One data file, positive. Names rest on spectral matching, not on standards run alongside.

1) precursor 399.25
299.1613  7 C12H28O6P+
296.2937  6
199.0727  100 C6H16O5P+
143.0102  38 C2H8O5P+
125.0000  13 C2H6O4P+
101.0964  53
-> C18H39O7P, [M+H]+: Tri(butoxyethyl)phosphate or an isomer (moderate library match). C(COP(=O)(OCCOCCCC)OCCOCCCC)OCCCC. RT 5.5 min.

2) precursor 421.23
421.2319  100 precursor
321.1432  88 C12H27NaO6P+
221.0547  33 C6H15NaO5P+
203.0442  18 C6H13NaO4P+
146.9816  87 C2H5NaO4P+
-> Level 2: Tri(butoxyethyl)phosphate | C18H39O7P | [M+Na]+ | O(CCCC)CCOP(=O)(OCCOCCCC)OCCOCCCC. RT 5.5 min.

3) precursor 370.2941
227.1274  54 C12H19O4+
165.0908  85 C10H13O2+
147.0803  8 C10H11O+
139.0750  12 C8H11O2+
133.0857  28
121.0648  100 C8H9O+
-> Level 3: C21H36O4 | [M+NH4]+ | MG 18:3 or isomer. RT 5.8 min.

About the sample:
Organisms in the study include: Homo sapiens, Felis catus
MS platform: qExactive
Sample: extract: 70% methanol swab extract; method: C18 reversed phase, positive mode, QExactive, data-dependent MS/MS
Dataset: Fermentation Festival Samples GNPS
